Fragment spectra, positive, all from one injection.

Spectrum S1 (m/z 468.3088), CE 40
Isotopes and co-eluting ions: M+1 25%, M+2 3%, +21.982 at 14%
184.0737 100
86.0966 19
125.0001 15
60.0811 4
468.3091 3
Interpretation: [M+H]+ of LPC 14:0, C22H46NO7P; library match, given at the level the spectrum supports. The spectrum gives chain length, not branching or attachment site. It comes off at 9.0 min.
Peak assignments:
468.3091: C22H47NO7P+ (precursor)
184.0737: C5H15NO4P+
125.0001: C2H6O4P+
86.0966: C5H12N+
60.0811: C3H10N+

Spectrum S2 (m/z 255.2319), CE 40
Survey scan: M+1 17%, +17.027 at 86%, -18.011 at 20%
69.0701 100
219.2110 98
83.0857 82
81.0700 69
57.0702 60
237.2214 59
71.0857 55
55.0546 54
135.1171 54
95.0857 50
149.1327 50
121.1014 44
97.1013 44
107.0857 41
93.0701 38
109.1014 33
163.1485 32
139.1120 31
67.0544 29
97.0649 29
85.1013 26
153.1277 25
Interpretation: Ion formula C16H31O2+; adduct and structure open. Class: Fatty Acyls. Confidence 1.00. It comes off at 9.0 min.
Peak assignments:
237.2214: C16H29O+ (H2O lost)
219.2110: C16H27+ (2 H2O lost)
153.1277: C10H17O+ (C6H14O lost)
139.1120: C9H15O+ (C7H16O lost)
135.1171: C10H15+ (C6H16O2 lost)
121.1014: C9H13+ (C7H18O2 lost)
109.1014: C8H13+ (C8H18O2 lost)
107.0857: C8H11+ (C8H20O2 lost)
97.1013: C7H13+ (C9H18O2 lost)
97.0649: C6H9O+ (C10H22O lost)
95.0857: C7H11+ (C9H20O2 lost)
93.0701: C7H9+ (C9H22O2 lost)
85.1013: C6H13+ (C10H18O2 lost)
83.0857: C6H11+ (C10H20O2 lost)
81.0700: C6H9+ (C10H22O2 lost)
71.0857: C5H11+ (C11H20O2 lost)
69.0701: C5H9+ (C11H22O2 lost)
67.0544: C5H7+ (C11H24O2 lost)
57.0702: C4H9+ (C12H22O2 lost)
55.0546: C4H7+

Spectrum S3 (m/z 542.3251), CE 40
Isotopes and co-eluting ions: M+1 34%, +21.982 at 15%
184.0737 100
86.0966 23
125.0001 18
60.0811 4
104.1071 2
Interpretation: Lipid: LPC 20:5 (C28H48NO7P, [M+H]+). The chain is known only by its carbons and double bonds. It comes off at 9.0 min.
Peak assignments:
184.0737: C5H15NO4P+
125.0001: C2H6O4P+
86.0966: C5H12N+

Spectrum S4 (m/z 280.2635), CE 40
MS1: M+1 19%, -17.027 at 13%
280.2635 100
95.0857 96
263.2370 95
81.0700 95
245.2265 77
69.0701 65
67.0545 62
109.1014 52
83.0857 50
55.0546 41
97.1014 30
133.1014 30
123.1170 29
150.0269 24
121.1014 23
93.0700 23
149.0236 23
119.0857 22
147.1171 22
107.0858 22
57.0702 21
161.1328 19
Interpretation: Ion formula C18H34NO+; adduct and structure open. Confidence 1.00. It comes off at 9.0 min.
Peak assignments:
280.2635: C18H34NO+ (precursor)
263.2370: C18H31O+ (NH3 lost)
245.2265: C18H29+ (H2O + NH3 lost)
147.1171: C11H15+ (C7H19NO lost)
133.1014: C10H13+ (C8H21NO lost)
123.1170: C9H15+ (C9H19NO lost)
121.1014: C9H13+ (C9H21NO lost)
119.0857: C9H11+ (C9H23NO lost)
109.1014: C8H13+ (C10H21NO lost)
107.0858: C8H11+ (C10H23NO lost)
97.1014: C7H13+ (C11H21NO lost)
95.0857: C7H11+ (C11H23NO lost)
93.0700: C7H9+ (C11H25NO lost)
83.0857: C6H11+ (C12H23NO lost)
81.0700: C6H9+ (C12H25NO lost)
69.0701: C5H9+
67.0545: C5H7+
57.0702: C4H9+
55.0546: C4H7+

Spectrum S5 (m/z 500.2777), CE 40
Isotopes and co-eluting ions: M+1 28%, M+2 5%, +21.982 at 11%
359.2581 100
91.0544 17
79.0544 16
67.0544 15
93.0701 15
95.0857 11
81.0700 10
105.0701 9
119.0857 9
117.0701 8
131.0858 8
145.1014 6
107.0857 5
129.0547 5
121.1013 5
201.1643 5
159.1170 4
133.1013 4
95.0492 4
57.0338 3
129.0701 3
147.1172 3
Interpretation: Lipid: LPE 20:5 (C25H42NO7P, [M+H]+). It comes off at 9.0 min.
Peak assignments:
359.2581: C23H35O3+ (C2H8NO4P lost)
201.1643: C15H21+
159.1170: C12H15+
145.1014: C11H13+
131.0858: C10H11+
129.0547: C6H9O3+
121.1013: C9H13+
119.0857: C9H11+
117.0701: C9H9+
107.0857: C8H11+
105.0701: C8H9+
95.0857: C7H11+
93.0701: C7H9+
91.0544: C7H7+
81.0700: C6H9+
79.0544: C6H7+
67.0544: C5H7+

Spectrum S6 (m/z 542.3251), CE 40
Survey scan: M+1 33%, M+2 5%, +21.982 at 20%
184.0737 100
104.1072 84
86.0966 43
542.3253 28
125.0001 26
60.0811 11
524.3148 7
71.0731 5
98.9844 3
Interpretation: Fragments are those of a lysophosphatidylcholine. Mass fits LPC 20:5, C28H48NO7P, as [M+H]+. The chain is known only by its carbons and double bonds. It comes off at 9.1 min.
Peak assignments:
542.3253: C28H49NO7P+ (precursor)
524.3148: C28H47NO6P+ (H2O lost)
184.0737: C5H15NO4P+
125.0001: C2H6O4P+
104.1072: C5H14NO+
86.0966: C5H12N+
60.0811: C3H10N+

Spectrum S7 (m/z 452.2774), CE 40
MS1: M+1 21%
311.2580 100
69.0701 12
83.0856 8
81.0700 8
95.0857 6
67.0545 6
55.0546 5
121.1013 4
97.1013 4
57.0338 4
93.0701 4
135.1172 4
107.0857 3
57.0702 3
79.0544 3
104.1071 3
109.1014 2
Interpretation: Lipid: LPE 16:1 (C21H42NO7P, [M+H]+). The chain is known only by its carbons and double bonds. It comes off at 9.1 min.
Peak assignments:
311.2580: C19H35O3+ (C2H8NO4P lost)
121.1013: C9H13+
97.1013: C7H13+
95.0857: C7H11+
83.0856: C6H11+
81.0700: C6H9+
69.0701: C5H9+
67.0545: C5H7+
57.0338: C3H5O+
55.0546: C4H7+

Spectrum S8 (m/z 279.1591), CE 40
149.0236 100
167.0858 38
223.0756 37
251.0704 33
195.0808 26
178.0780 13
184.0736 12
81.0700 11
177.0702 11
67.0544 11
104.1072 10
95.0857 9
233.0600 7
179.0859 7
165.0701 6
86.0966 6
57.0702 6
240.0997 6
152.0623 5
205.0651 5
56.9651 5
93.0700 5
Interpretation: Ion formula C16H23O4+; adduct and structure open. Class: Benzene and substituted derivatives. Confidence 1.00. It comes off at 9.1 min.
Candidates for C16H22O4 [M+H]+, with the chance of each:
Dibutyl phthalate, CCCCOC(=O)c1ccccc1C(=O)OCCCC 0.23
Diisobutyl phthalate, CC(C)COC(=O)c1ccccc1C(=O)OCC(C)C 0.06
MEHP, CCCCC(CC)COC(=O)c1ccccc1C(=O)O 0.03
Octyl hydrogen phthalate, CCCCCCCCOC(=O)c1ccccc1C(=O)O 0.03
not listed 0.65
Peak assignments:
195.0808: C14H11O+ (C2H12O3 lost)
184.0736: C9H12O4+•
179.0859: C14H11+ (C2H12O4 lost)
178.0780: C14H10+•
177.0702: C14H9+ (C2H14O4 lost)
167.0858: C13H11+ (C3H12O4 lost)
165.0701: C13H9+ (C3H14O4 lost)
149.0236: C8H5O3+ (C8H18O lost)
95.0857: C7H11+ (C9H12O4 lost)
93.0700: C7H9+ (C9H14O4 lost)
81.0700: C6H9+ (C10H14O4 lost)
67.0544: C5H7+
57.0702: C4H9+

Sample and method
Organism or sample type: Mus musculus
MS platform: Thermo Q Exactive HF hybrid Orbitrap
Study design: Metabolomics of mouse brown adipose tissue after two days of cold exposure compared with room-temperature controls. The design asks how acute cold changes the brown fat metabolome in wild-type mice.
Method: positive mode, BEH C18
Treatment: room temperature control 23 C
Genotype: wild type
Time: 2 days
Material: brown adipose tissue
Project: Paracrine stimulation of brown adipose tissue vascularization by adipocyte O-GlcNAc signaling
